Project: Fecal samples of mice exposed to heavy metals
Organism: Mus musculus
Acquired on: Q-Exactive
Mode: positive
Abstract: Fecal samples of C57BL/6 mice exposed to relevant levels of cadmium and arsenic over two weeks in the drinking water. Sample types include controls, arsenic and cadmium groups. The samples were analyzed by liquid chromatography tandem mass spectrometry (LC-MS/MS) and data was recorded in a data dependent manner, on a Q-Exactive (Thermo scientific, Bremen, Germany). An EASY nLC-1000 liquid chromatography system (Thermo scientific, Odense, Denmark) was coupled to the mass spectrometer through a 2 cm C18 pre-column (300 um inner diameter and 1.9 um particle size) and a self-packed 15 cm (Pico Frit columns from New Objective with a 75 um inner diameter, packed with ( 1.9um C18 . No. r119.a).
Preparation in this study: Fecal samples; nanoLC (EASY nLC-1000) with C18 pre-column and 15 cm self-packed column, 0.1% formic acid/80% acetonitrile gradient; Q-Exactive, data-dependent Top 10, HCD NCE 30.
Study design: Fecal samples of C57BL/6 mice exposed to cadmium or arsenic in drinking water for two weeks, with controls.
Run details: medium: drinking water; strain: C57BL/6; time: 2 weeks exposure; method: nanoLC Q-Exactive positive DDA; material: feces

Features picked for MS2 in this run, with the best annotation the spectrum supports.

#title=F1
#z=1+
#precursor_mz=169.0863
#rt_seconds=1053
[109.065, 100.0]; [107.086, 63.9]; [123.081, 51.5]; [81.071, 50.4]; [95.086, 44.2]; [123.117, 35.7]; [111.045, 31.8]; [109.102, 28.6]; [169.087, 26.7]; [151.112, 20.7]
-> Likely formula C9H12O3 ([M+H]+, ion C9H13O3+). Confidence 0.77.

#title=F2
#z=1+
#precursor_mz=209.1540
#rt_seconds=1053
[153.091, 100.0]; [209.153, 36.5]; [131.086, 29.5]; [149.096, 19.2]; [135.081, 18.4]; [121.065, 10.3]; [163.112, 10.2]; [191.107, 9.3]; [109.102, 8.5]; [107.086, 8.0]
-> The ion is C13H21O2+. Confidence 1.00.

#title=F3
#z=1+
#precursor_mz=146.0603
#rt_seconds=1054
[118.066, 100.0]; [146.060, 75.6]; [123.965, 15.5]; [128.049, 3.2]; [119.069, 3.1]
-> The ion is C9H8NO+. Confidence 1.00.

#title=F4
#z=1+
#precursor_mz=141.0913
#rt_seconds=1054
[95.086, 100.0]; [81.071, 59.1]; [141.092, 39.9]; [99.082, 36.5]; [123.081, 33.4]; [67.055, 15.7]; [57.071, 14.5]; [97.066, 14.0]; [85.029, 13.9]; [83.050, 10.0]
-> The ion is C8H13O2+. Confidence 1.00.
Structure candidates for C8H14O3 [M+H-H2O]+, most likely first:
- 4-keto-n-caprylic acid, CCCCC(=O)CCC(=O)O 0.10
- something else 0.90

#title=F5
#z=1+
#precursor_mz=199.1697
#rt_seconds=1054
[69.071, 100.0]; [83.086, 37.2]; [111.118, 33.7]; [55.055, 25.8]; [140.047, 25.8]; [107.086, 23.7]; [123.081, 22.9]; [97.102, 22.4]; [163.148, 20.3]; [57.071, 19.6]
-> The ion is C12H23O2+. Confidence 1.00.

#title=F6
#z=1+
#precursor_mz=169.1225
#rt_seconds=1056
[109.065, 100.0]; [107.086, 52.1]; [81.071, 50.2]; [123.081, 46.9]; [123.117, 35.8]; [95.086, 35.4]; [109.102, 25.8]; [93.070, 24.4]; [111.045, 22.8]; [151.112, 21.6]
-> The ion is C10H17O2+. Confidence 1.00.

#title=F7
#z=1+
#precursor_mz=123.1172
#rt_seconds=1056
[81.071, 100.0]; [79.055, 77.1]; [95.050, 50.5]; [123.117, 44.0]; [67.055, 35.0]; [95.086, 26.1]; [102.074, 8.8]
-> The ion is C9H15+. Confidence 1.00.

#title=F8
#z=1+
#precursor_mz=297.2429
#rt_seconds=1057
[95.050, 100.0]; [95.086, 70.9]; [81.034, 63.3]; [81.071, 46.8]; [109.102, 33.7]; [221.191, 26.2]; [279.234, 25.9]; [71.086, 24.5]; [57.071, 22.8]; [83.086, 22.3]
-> The ion is C18H33O3+. Confidence 1.00.

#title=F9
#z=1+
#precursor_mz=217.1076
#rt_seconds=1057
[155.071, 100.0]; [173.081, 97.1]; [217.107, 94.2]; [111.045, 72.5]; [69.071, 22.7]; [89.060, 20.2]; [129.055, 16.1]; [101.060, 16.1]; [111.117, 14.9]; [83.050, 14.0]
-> Likely formula C10H16O5 ([M+H]+, ion C10H17O5+). Confidence 0.80.
Structure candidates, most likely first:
- Lactone G (AA-DEG), O=C1CCCCC(=O)OCCOCCO1 as [M+H]+ 0.31
- bis(2-hydroxyethyl) hexanedioate, O=C(CCCCC(=O)OCCO)OCCO as [M+H-H2O]+ 0.08
- something else 0.61

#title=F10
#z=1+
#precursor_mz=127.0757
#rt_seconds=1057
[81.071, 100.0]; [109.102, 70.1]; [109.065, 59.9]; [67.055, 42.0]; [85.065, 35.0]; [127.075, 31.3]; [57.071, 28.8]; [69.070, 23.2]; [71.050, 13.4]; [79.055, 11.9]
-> The ion is C7H11O2+. Confidence 1.00.

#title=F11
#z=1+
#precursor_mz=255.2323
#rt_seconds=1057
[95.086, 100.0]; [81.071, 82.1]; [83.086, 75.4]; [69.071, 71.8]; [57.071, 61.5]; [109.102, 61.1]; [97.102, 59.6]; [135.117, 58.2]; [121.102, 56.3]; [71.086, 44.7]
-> The ion is C16H31O2+. Confidence 1.00.

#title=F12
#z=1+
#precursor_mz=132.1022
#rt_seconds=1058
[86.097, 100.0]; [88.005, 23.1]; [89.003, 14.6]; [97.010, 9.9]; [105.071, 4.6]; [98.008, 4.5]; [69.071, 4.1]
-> Likely formula C6H13NO2 ([M+H]+, ion C6H14NO2+). Class: Carboxylic acids and derivatives. Confidence 0.99.
Structure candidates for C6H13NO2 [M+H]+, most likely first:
- Leucine, CC(C)CC(N)C(=O)O 0.13
- Isoleucine, CCC(C)C(N)C(=O)O 0.06
- Norleucine, CCCCC(N)C(=O)O 0.04
- something else 0.77

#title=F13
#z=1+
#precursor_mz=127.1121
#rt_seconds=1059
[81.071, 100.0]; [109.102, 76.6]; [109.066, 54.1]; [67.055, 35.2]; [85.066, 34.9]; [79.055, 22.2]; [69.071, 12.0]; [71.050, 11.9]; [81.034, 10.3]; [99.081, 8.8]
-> Likely formula C8H14O ([M+H]+, ion C8H15O+). Confidence 0.96.

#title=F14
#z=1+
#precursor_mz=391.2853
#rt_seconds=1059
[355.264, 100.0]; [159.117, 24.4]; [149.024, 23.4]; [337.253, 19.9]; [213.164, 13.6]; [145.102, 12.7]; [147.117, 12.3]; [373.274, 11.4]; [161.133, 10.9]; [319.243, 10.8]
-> Likely formula C24H38O4 ([M+H]+, ion C24H39O4+). Class: Steroids and steroid derivatives. Confidence 0.79.
Structure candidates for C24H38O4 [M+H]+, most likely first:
- CC(CCC(=O)O)C1CCC2C3CC(=O)C4CC(O)CCC4(C)C3CCC12C 0.09
- 3beta,7beta-Dihydroxychol-5-en-24-oic Acid, CC(CCC(=O)O)C1CCC2C3C(O)C=C4CC(O)CCC4(C)C3CCC12C 0.05
- something else 0.86

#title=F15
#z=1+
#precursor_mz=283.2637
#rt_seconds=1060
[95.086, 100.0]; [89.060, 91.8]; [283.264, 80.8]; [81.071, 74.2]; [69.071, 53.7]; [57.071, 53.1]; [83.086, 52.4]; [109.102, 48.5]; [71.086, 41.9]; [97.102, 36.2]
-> Likely formula C18H34O2 ([M+H]+, ion C18H35O2+). Confidence 0.82.

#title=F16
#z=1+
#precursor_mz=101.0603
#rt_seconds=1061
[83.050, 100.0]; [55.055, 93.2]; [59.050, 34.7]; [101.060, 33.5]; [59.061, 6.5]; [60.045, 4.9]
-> The ion is C5H9O2+. Class: Lactones. Confidence 1.00.

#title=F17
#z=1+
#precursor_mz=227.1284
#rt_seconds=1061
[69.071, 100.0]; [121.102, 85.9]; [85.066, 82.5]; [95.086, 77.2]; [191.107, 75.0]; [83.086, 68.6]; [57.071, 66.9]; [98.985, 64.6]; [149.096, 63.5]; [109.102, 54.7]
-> Likely formula C12H18O4 ([M+H]+, ion C12H19O4+). Confidence 0.89.

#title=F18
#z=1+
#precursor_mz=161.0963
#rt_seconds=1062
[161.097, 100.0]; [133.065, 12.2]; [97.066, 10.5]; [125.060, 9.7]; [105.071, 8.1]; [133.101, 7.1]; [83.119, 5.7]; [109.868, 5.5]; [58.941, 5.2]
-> Likely formula C11H12O ([M+H]+, ion C11H13O+). Confidence 0.91.
Structure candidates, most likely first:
- 1-ethoxy-4-prop-1-ynylbenzene, CC#Cc1ccc(OCC)cc1 as [M+H]+ 0.13
- Ethyl 3-phenylpropionate, CCOC(=O)CCc1ccccc1 as [M+H-H2O]+ 0.07
- 4-methyl-2,3-dihydro-1H-indene-5-carbaldehyde, Cc1c(C=O)ccc2c1CCC2 as [M+H]+ 0.06
- something else 0.74

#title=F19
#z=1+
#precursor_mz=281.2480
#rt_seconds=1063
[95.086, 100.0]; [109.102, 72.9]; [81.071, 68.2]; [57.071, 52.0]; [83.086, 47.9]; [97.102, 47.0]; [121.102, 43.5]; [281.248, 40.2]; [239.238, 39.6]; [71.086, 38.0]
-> The ion is C18H33O2+. Confidence 1.00.

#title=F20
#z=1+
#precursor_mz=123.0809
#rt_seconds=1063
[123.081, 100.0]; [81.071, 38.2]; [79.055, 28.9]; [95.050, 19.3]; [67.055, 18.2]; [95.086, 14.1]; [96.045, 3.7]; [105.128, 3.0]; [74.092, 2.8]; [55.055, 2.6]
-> The ion is C8H11O+. Possibly formed in the source. Confidence 1.00.

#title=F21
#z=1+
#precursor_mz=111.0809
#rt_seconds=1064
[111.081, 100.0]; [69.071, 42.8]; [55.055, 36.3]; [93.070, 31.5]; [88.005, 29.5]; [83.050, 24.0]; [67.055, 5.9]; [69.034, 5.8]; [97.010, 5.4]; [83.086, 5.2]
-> The ion is C7H11O+. Class: Organooxygen compounds. Confidence 0.97.

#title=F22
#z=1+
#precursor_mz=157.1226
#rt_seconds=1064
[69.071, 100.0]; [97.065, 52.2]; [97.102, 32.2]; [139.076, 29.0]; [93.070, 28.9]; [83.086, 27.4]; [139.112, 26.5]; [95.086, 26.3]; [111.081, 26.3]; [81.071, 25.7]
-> Likely formula C9H16O2 ([M+H]+, ion C9H17O2+). Class: Lactones. Confidence 0.95.
Structure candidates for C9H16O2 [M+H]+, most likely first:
- Hept-trans-2-en-1-yl acetate, CCCCC=CCOC(C)=O 0.04
- hex-2-en-1-yl propanoate, CCCC=CCOC(=O)CC 0.04
- Delta-nonalactone, CCCCC1CCCC(=O)O1 0.04
- Allyl hexanoate, C=CCOC(=O)CCCCC 0.03
- something else 0.85

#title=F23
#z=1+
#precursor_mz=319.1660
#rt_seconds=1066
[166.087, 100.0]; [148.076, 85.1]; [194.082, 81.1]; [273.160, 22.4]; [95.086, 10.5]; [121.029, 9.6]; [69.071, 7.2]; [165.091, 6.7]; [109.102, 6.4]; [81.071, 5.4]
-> Likely formula C17H22N2O4 ([M+H]+, ion C17H23N2O4+). Confidence 0.93.

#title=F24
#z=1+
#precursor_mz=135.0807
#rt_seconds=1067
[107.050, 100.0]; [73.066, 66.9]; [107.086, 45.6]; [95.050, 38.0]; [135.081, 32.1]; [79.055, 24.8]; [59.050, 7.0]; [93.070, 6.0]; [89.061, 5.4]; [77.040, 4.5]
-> The ion is C9H11O+. Confidence 1.00.

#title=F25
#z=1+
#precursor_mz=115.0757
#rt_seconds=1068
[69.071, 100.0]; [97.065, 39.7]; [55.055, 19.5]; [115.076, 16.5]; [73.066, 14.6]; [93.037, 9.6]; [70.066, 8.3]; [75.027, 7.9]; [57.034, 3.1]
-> Likely formula C6H10O2 ([M+H]+, ion C6H11O2+). Class: Lactones. Confidence 0.98.

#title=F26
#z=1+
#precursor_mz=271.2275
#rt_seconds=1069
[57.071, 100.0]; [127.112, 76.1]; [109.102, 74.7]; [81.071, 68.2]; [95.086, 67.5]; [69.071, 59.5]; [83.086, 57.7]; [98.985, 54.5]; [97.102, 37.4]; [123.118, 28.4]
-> The ion is C16H31O3+. Confidence 1.00.

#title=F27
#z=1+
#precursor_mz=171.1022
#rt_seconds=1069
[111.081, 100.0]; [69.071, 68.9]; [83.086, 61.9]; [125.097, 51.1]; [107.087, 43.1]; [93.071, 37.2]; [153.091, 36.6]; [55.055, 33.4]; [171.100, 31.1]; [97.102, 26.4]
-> Likely formula C9H14O3 ([M+H]+, ion C9H15O3+). Confidence 0.93.
Structure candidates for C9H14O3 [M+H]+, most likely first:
- 4-hydroxybut-2-enyl 2-methylbut-2-enoate, CC=C(C)C(=O)OCC=CCO 0.18
- [(Z)-hex-2-enyl] 2-oxopropanoate, CCCC=CCOC(=O)C(C)=O 0.04
- something else 0.78

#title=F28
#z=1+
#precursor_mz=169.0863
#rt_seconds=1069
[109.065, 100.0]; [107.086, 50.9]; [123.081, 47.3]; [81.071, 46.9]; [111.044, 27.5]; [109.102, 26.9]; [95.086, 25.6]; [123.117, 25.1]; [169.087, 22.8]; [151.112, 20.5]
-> The ion is C9H13O3+. Confidence 0.99.

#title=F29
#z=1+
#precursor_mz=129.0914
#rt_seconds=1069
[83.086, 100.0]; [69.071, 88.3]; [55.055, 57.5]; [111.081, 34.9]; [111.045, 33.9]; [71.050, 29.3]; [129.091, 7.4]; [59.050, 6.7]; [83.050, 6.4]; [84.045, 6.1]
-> Likely formula C7H12O2 ([M+H]+, ion C7H13O2+). Confidence 0.89.

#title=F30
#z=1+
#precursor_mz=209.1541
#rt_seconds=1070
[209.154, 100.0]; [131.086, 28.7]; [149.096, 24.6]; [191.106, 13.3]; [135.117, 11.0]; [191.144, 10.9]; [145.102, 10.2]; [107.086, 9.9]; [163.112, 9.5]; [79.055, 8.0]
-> The ion is C13H21O2+. Confidence 0.98.

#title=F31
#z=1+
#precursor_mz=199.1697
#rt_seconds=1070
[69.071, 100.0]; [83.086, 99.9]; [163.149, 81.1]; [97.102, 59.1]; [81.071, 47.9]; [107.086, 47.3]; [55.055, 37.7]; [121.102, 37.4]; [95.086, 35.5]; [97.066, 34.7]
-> Likely formula C12H22O2 ([M+H]+, ion C12H23O2+). Confidence 0.94.
Structure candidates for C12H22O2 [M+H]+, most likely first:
- 5-Dodecanolide, CCCCCCCC1CCCC(=O)O1 0.06
- oct-7-enyl 2-methylpropanoate, C=CCCCCCCOC(=O)C(C)C 0.04
- something else 0.90

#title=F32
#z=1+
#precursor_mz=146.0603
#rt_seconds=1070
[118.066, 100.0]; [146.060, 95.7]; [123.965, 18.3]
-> The ion is C9H8NO+. Confidence 1.00.

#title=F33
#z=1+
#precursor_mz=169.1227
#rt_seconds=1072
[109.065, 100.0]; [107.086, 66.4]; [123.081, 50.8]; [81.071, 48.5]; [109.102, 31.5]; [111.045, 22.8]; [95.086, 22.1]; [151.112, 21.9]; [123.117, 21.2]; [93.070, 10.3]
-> The ion is C10H17O2+. Confidence 1.00.

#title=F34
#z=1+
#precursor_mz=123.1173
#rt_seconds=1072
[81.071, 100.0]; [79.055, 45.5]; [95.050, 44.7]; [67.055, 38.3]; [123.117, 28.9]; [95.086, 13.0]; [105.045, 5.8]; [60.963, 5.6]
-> The ion is C9H15+. Confidence 1.00.

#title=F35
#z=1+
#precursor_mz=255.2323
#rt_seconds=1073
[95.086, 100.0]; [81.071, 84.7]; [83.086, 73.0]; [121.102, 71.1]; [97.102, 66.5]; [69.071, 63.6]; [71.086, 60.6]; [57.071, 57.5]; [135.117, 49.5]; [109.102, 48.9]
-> The ion is C16H31O2+. Confidence 1.00.

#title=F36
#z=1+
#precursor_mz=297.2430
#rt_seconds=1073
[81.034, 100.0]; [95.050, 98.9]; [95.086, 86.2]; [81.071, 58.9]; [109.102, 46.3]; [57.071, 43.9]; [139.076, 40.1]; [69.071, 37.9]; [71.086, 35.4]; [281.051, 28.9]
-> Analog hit: FA 18:1 | [M+H]+ | delta +13.9793 | +O -H2. So [M+H]+ of C18H32O3. The scaffold is a hypothesis.

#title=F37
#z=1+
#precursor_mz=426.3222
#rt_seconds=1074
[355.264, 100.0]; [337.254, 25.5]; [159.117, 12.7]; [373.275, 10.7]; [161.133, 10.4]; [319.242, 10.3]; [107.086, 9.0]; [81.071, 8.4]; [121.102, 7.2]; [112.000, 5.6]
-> C24H40O5, [M+NH4]+: cholic acid or an isomer (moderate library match). CC(CCC(=O)O)C1CCC2C3C(O)CC4CC(O)CCC4(C)C3CC(O)C12C. Belongs to Lipids and lipid-like molecules / Steroids and steroid derivatives.

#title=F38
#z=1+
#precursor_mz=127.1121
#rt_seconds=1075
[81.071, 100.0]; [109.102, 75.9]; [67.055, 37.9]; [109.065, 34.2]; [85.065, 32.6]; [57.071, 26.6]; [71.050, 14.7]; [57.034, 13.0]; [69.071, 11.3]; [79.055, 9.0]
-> Likely formula C8H14O ([M+H]+, ion C8H15O+). Confidence 0.95.
